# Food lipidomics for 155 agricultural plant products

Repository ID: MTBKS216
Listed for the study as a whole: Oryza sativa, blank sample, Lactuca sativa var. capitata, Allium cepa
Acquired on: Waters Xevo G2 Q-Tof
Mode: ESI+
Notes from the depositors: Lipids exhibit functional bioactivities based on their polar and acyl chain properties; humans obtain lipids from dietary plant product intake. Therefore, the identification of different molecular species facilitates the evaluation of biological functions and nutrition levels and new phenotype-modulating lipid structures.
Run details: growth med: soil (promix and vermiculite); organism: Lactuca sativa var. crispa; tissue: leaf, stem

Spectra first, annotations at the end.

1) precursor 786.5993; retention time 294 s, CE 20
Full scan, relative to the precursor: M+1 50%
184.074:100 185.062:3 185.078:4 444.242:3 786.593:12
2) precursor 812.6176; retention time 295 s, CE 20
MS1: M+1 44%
184.073:100(C5H15NO4P+) 185.083:6 186.072:2 812.612:19(C46H87NO8P+ precursor)
3) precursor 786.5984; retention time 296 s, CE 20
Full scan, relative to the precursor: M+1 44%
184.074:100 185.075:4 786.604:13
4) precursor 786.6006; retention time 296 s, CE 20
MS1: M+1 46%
184.073:100(C5H15NO4P+) 185.073:2 185.083:2
5) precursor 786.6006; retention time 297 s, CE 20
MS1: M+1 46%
184.073:100(C5H15NO4P+) 185.078:3 658.578:3 786.605:12(C44H85NO8P+ precursor)
6) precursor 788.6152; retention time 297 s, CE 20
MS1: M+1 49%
184.073:100(C5H15NO4P+) 185.075:7 788.617:13(C44H87NO8P+ precursor)
7) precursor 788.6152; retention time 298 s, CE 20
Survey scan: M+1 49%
184.073:100(C5H15NO4P+) 185.077:7 786.617:3 788.614:15(C44H87NO8P+ precursor)
8) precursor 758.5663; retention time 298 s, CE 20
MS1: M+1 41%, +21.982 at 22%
184.073:100(C5H15NO4P+) 185.078:11
9) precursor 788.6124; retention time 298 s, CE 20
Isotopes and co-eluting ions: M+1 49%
184.074:100(C5H15NO4P+) 185.079:7 658.594:2 788.618:19(C44H87NO8P+ precursor)
10) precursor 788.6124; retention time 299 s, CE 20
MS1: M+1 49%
104.100:3 184.073:100(C5H15NO4P+) 185.077:9 186.076:2 658.578:3 788.622:9(C44H87NO8P+ precursor)
11) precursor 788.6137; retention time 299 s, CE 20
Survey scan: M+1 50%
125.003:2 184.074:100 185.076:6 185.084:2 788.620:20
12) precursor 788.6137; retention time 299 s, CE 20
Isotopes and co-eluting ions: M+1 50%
184.073:100(C5H15NO4P+) 185.078:6 788.612:22(C44H87NO8P+ precursor)
13) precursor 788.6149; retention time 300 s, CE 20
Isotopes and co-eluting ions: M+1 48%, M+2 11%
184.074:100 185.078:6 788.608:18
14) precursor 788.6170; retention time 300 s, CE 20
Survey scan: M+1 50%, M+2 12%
184.073:100(C5H15NO4P+) 185.078:6 186.070:3 659.570:2 788.609:32
15) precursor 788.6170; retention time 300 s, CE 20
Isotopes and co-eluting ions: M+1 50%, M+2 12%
184.073:100(C5H15NO4P+) 185.074:4 185.084:2 788.614:18(C44H87NO8P+ precursor)
16) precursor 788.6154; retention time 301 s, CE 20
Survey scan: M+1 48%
184.073:100(C5H15NO4P+) 185.079:9 658.589:2 788.627:12
17) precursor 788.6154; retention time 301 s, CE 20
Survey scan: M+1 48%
125.001:3 184.044:2 184.073:100(C5H15NO4P+) 185.073:2 658.594:3 659.592:4 788.615:22(C44H87NO8P+ precursor)
18) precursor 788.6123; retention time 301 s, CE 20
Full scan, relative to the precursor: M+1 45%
184.073:100(C5H15NO4P+) 185.077:5 788.605:18
19) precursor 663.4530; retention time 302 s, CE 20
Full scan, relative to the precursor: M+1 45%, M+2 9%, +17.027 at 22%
281.034:3 327.063:5 327.078:14 383.139:24(C22H24O4P+) 383.170:11 384.149:11 385.139:3 418.295:4 439.205:100(C26H32O4P+) 440.208:22 449.186:5 495.204:4 495.246:35 495.265:100(C30H40O4P+) 496.272:50 497.273:9 551.335:56 552.336:18 607.391:53(C38H56O4P+ (C4H8 lost)) 607.917:3 608.387:17 608.430:3
20) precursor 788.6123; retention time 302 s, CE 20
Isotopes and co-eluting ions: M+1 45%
184.073:100(C5H15NO4P+) 185.074:4 502.326:2 658.578:3 788.614:33(C44H87NO8P+ precursor)

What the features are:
1 (786.5993): Lipid: PC 36:2 (C44H84NO8P, [M+H]+).
2 (812.6176): Level 3: PC 38:3 | C46H86NO8P | [M+H]+. Sum composition; the individual chains are not resolved.
3 (786.5984): The ion is C44H85NO8P+. Likely class: Glycerophospholipids. Confidence 1.00.
4 (786.6006): The ion is C44H85NO8P+. Confidence 1.00.
5 (786.6006): The ion is C44H85NO8P+. Likely class: Glycerophospholipids. Confidence 0.99.
6 (788.6152): Level 3: PC 36:1 | C44H86NO8P | [M+H]+.
7 (788.6152): C44H87NO8P+; most likely C44H86NO8P as [M+H]+. No structure assigned. Confidence 0.99.
8 (758.5663): C42H81NO8P+; most likely C42H80NO8P as [M+H]+. No structure assigned.
9 (788.6124): Lipid: PC 36:1 (C44H86NO8P, [M+H]+).
10 (788.6124): phosphatidylcholine; PC 36:1; C44H86NO8P; [M+H]+.
11 (788.6137): Level 3: PC 36:1 | C44H86NO8P | [M+H]+.
12 (788.6137): phosphatidylcholine; PC 36:1; C44H86NO8P; [M+H]+. Only the total of carbons and double bonds is known.
13 (788.6149): Lipid: PC 36:1 (C44H86NO8P, [M+H]+).
14 (788.6170): Fragments are those of a phosphatidylcholine. Mass fits PC 36:1, C44H86NO8P, as [M+H]+.
15 (788.6170): Level 3: PC 36:1 | C44H86NO8P | [M+H]+.
16 (788.6154): Level 3: PC 36:1 | C44H86NO8P | [M+H]+. Sum composition; the individual chains are not resolved.
17 (788.6154): phosphatidylcholine; PC 36:1; C44H86NO8P; [M+H]+.
18 (788.6123): PC 36:1, C44H86NO8P, [M+H]+; phosphatidylcholine by its class-specific fragments.
19 (663.4530): Putatively Tris(2,4-di-tert-butylphenyl)phosphate (C42H63O4P, [M+H]+): CC(C)(C)c1ccc(OP(=O)(Oc2ccc(C(C)(C)C)cc2C(C)(C)C)Oc2ccc(C(C)(C)C)cc2C(C)(C)C)c(C(C)(C)C)c1. Compound class: Organic acids and derivatives > Organic phosphoric acids and derivatives.
20 (788.6123): PC 36:1, C44H86NO8P, [M+H]+; phosphatidylcholine by its class-specific fragments.
